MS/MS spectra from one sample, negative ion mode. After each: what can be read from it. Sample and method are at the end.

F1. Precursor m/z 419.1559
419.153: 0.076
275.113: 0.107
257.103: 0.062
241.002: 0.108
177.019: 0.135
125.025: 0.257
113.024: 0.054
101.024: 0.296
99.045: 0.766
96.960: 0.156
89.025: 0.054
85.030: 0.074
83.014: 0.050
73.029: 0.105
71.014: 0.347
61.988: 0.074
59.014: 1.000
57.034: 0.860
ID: Best ion formula, uncertain: C18H27O11-. Confidence 0.83. Energy setting: 27.5.
Assigned peaks: 57.034 C3H5O-; 59.014 C2H3O2-; 71.014 C3H3O2-; 73.029 C3H5O2-; 83.014 C4H3O2-; 85.030 C4H5O2-; 89.025 C3H5O3-; 99.045 C5H7O2-; 101.024 C4H5O3-; 113.024 C5H5O3-; 125.025 C6H5O3-; 177.019 C9H5O4-; 257.103 C12H17O6-; 275.113 C12H19O7-; 419.153 C18H27O11- precursor

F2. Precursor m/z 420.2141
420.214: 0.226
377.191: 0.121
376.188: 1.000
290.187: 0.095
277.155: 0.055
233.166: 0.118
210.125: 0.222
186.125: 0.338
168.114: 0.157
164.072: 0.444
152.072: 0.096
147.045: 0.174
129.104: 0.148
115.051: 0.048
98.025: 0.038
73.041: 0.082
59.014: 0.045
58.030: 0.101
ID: Likely formula C21H31N3O6 ([M-H]-, ion C21H30N3O6-). Confidence 1.00. Energy setting: 27.5.
Candidates for C21H31N3O6 [M-H]-, with the chance of each: 11% CC(=O)NC(C(=O)NC(CC(C)C)C(=O)NC(Cc1ccccc1)C(=O)O)C(C)O (in silico); 5% CCC(C)C(NC(=O)C(NC(C)=O)C(C)O)C(=O)NC(Cc1ccccc1)C(=O)O (in silico); 84% not listed
Assigned peaks: 58.030 C2H4NO-; 59.014 C2H3O2-; 73.041 C2H5N2O-; 115.051 C4H7N2O2-; 129.104 C6H13N2O-; 147.045 C9H7O2-; 152.072 C8H10NO2-; 164.072 C9H10NO2-; 168.114 C8H14N3O-; 186.125 C8H16N3O2-; 210.125 C10H16N3O2-; 233.166 C14H21N2O-; 277.155 C15H21N2O3-; 290.187 C16H24N3O2-; 376.188 C19H26N3O5- (loss of C2H4O); 420.214 C21H30N3O6- precursor

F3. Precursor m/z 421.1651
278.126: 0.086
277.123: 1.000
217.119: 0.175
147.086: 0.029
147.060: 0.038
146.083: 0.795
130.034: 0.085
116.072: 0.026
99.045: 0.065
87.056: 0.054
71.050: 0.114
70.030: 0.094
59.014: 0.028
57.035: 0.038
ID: Likely formula C17H30N2O8S ([M-H]-, ion C17H29N2O8S-). Confidence 0.93. Energy setting: 27.5.
Candidates for C17H30N2O8S [M-H]-, with the chance of each: 8% COC(=O)CC(SCCNC(=O)CCNC(=O)C(O)C(C)(C)CO)C(=O)OC; 4% CC(C)(CO)C(O)C(=O)NCCC(=O)NCCSC(=O)CC(O)CCC(=O)O; 88% not listed
Assigned peaks: 70.030 C3H4NO-; 71.050 C4H7O-; 87.056 C3H7N2O-; 99.045 C5H7O2-; 130.034 C5H8NOS-; 146.083 C6H12NO3-; 217.119 C9H17N2O4-; 277.123 C11H21N2O4S-

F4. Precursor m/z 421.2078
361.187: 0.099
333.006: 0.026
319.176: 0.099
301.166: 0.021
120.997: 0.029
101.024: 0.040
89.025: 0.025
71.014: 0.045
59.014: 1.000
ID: Ion formula C19H33O10-; adduct and structure open. Confidence 0.99. Energy setting: 27.5.
Assigned peaks: 59.014 C2H3O2-; 71.014 C3H3O2-; 101.024 C4H5O3-; 319.176 C15H27O7-; 361.187 C17H29O8- (loss of C2H4O2)

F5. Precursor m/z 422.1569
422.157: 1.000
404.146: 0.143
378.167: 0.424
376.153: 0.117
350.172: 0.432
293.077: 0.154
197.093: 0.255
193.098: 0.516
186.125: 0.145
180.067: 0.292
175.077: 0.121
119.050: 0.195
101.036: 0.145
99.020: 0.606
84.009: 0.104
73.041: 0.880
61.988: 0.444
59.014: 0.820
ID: Best ion formula, uncertain: C19H24N3O8-. Confidence 0.83. Energy setting: 27.5.
Assigned peaks: 59.014 C2H3O2-; 73.041 C2H5N2O-; 84.009 C3H2NO2-; 99.020 C3H3N2O2-; 101.036 C3H5N2O2-; 119.050 C8H7O-; 175.077 C11H11O2-; 180.067 C9H10NO3-; 186.125 C8H16N3O2-; 193.098 C10H13N2O2-; 197.093 C9H13N2O3-; 293.077 C13H13N2O6-; 350.172 C17H24N3O5- (loss of C2O3); 376.153 C18H22N3O6- (loss of CH2O2); 378.167 C18H24N3O6- (loss of CO2); 404.146 C19H22N3O7- (loss of H2O); 422.157 C19H24N3O8- precursor

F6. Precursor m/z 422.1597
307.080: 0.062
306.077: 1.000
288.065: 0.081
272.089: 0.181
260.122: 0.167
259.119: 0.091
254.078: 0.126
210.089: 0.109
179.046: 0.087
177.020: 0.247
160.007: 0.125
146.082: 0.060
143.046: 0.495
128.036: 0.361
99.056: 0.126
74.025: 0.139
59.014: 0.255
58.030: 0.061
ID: Ion formula C16H28N3O8S-; adduct and structure open. Confidence 0.93. Energy setting: 27.5.
Assigned peaks: 58.030 C2H4NO-; 59.014 C2H3O2-; 74.025 C2H4NO2-; 99.056 C4H7N2O-; 128.036 C5H6NO3-; 143.046 C5H7N2O3-; 146.082 C6H12NO3-; 160.007 C5H6NO3S-; 177.020 C9H5O4-; 179.046 C8H7N2O3-; 210.089 C9H12N3O3-; 254.078 C10H12N3O5-; 259.119 C12H19O6-; 260.122 C14H18N3S-; 272.089 C10H14N3O6-; 288.065 C10H14N3O5S-; 306.077 C10H16N3O6S-

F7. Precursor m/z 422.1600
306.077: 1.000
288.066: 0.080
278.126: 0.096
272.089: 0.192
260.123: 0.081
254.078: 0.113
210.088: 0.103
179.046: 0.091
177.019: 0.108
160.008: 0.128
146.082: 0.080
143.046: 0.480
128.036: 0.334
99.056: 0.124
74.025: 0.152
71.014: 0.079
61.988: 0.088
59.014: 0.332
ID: Ion formula C16H28N3O8S-; adduct and structure open. Class: Carboxylic acids and derivatives. Confidence 0.93. Energy setting: 27.5.
Assigned peaks: 59.014 C2H3O2-; 71.014 C3H3O2-; 74.025 C2H4NO2-; 99.056 C4H7N2O-; 128.036 C5H6NO3-; 143.046 C5H7N2O3-; 146.082 C6H12NO3-; 160.008 C5H6NO3S-; 177.019 C9H5O4-; 179.046 C8H7N2O3-; 210.088 C9H12N3O3-; 254.078 C10H12N3O5-; 260.123 C14H18N3S-; 272.089 C10H14N3O6-; 278.126 C11H20NO7-; 288.066 C10H14N3O5S-; 306.077 C10H16N3O6S-

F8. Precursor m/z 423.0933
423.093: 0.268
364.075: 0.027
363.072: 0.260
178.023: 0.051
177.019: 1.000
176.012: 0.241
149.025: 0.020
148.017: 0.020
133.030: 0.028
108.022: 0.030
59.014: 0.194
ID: Ion formula C19H19O11-; adduct and structure open. Class: Coumarins and derivatives. Confidence 1.00. Energy setting: 27.5.
Assigned peaks: 59.014 C2H3O2-; 177.019 C9H5O4-; 363.072 C17H15O9- (loss of C2H4O2); 423.093 C19H19O11- precursor

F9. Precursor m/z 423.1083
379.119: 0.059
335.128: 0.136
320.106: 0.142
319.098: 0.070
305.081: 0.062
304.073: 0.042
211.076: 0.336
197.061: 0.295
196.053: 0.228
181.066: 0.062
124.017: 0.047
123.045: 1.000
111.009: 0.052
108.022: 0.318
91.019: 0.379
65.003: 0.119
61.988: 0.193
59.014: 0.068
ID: Best ion formula, uncertain: C23H19O8-. Confidence 0.84. Energy setting: 27.5.
Assigned peaks: 59.014 C2H3O2-; 65.003 C4HO-; 108.022 C6H4O2-•; 111.009 C5H3O3-; 123.045 C7H7O2-; 181.066 C13H9O-; 196.053 C13H8O2-•; 197.061 C13H9O2-; 211.076 C14H11O2-; 319.098 C20H15O4-; 320.106 C20H16O4-•; 335.128 C21H19O4- (loss of C2O4); 379.119 C22H19O6- (loss of CO2)

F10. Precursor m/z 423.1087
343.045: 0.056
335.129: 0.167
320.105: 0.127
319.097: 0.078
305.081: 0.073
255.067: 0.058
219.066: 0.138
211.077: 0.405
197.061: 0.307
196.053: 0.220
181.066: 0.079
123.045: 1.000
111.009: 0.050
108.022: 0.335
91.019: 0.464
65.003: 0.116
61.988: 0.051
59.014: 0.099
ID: Likely formula C23H20O8 ([M-H]-, ion C23H19O8-). Confidence 0.84. Energy setting: 27.5.
Assigned peaks: 59.014 C2H3O2-; 65.003 C4HO-; 108.022 C6H4O2-•; 111.009 C5H3O3-; 123.045 C7H7O2-; 181.066 C13H9O-; 196.053 C13H8O2-•; 197.061 C13H9O2-; 211.077 C14H11O2-; 219.066 C12H11O4-; 255.067 C15H11O4-; 319.097 C20H15O4-; 320.105 C20H16O4-•; 335.129 C21H19O4- (loss of C2O4); 343.045 C17H11O8- (loss of C6H8)

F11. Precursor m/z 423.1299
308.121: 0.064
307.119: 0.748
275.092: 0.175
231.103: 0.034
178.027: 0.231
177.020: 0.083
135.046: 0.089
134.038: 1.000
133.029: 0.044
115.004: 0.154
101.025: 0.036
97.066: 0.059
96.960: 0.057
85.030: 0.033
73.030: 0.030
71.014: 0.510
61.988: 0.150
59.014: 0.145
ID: Ion formula C20H23O10-; adduct and structure open. Confidence 0.99. Energy setting: 27.5.
Assigned peaks: 59.014 C2H3O2-; 71.014 C3H3O2-; 97.066 C6H9O-; 115.004 C4H3O4-; 133.029 C8H5O2-; 134.038 C8H6O2-•; 135.046 C8H7O2-; 177.020 C9H5O4-; 178.027 C9H6O4-•; 275.092 C15H15O5-; 307.119 C16H19O6-

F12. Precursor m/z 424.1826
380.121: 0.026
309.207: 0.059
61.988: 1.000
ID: Ion formula C17H30NO11-; adduct and structure open. Confidence 0.98. Energy setting: 27.5.

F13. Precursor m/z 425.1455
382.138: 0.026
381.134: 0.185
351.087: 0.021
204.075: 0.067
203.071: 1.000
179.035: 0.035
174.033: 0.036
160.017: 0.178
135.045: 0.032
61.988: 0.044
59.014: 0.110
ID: Ion formula C20H25O10-; adduct and structure open. Confidence 0.93. Energy setting: 27.5.
Assigned peaks: 59.014 C2H3O2-; 203.071 C12H11O3-

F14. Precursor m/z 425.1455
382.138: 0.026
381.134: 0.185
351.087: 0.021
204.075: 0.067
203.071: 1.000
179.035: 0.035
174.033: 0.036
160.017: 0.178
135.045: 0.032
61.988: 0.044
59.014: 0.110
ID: Ion formula C20H25O10-; adduct and structure open. Confidence 0.93. Energy setting: 27.5.
Assigned peaks: 59.014 C2H3O2-; 203.071 C12H11O3-

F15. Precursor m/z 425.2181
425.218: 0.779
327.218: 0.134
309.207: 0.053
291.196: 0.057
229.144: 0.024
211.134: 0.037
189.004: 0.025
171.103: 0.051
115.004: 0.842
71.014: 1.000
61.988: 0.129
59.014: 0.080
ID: Ion formula C22H33O8-; adduct and structure open. Confidence 0.99. Energy setting: 27.5.
Assigned peaks: 59.014 C2H3O2-; 71.014 C3H3O2-; 115.004 C4H3O4-; 171.103 C9H15O3-; 291.196 C18H27O3-; 309.207 C18H29O4-; 327.218 C18H31O5- (loss of C4H2O3); 425.218 C22H33O8- precursor

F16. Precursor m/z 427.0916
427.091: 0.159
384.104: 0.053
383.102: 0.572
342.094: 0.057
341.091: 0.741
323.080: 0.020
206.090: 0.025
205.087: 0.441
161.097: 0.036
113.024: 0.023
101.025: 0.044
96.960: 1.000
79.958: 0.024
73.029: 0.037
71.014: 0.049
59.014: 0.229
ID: Likely formula C15H24O12S ([M-H]-, ion C15H23O12S-). Confidence 0.96. Energy setting: 27.5.
Assigned peaks: 59.014 C2H3O2-; 71.014 C3H3O2-; 96.960 HO4S-; 101.025 C4H5O3-; 205.087 C12H13O3-; 341.091 C12H21O9S- (loss of C3H2O3); 383.102 C14H23O10S- (loss of CO2); 427.091 C15H23O12S- precursor

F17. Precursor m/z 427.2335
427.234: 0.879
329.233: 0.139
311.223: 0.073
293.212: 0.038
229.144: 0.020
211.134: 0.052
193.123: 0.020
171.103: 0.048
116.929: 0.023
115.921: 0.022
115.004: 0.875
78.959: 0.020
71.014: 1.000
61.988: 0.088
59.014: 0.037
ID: Likely formula C22H36O8 ([M-H]-, ion C22H35O8-). Confidence 0.99. Energy setting: 27.5.
Assigned peaks: 71.014 C3H3O2-; 115.004 C4H3O4-; 171.103 C9H15O3-; 211.134 C12H19O3-; 311.223 C18H31O4-; 329.233 C18H33O5- (loss of C4H2O3); 427.234 C22H35O8- precursor

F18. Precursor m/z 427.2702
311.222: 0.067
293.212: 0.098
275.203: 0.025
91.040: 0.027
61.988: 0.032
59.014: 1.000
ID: Ion formula C23H39O7-; adduct and structure open. Confidence 1.00. Energy setting: 27.5.
Assigned peaks: 59.014 C2H3O2-; 293.212 C18H29O3-; 311.222 C18H31O4-

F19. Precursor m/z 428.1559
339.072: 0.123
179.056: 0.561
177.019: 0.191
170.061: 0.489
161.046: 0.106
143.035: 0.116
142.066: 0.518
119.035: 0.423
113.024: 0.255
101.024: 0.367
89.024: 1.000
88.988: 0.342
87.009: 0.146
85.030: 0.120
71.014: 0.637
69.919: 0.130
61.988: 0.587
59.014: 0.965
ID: Best ion formula, uncertain: C19H26NO10-. Confidence 0.89. Energy setting: 27.5.
Assigned peaks: 59.014 C2H3O2-; 71.014 C3H3O2-; 85.030 C4H5O2-; 87.009 C3H3O3-; 88.988 C2HO4-; 89.024 C3H5O3-; 101.024 C4H5O3-; 113.024 C5H5O3-; 119.035 C4H7O4-; 142.066 C10H8N-; 143.035 C6H7O4-; 161.046 C6H9O5-; 170.061 C11H8NO-; 177.019 C9H5O4-; 179.056 C6H11O6-; 339.072 C15H15O9- (loss of C4H11NO)

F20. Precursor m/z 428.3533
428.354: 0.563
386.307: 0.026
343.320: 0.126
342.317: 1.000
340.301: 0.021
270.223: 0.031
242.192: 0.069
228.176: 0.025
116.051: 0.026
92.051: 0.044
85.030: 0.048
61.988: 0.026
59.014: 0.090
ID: Best ion formula, uncertain: C28H46NO2-. Confidence 0.79. Energy setting: 27.5.
Assigned peaks: 59.014 C2H3O2-; 85.030 C4H5O2-; 92.051 C6H6N-; 242.192 C17H24N-; 342.317 C24H40N- (loss of C4H6O2); 428.354 C28H46NO2- precursor

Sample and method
Study organism: Coriandrum sativum
Mass spectrometer: Q Exactive
Dataset: Reference metabolome of Coriandrum sativum, several tissues, redundant spectra removed
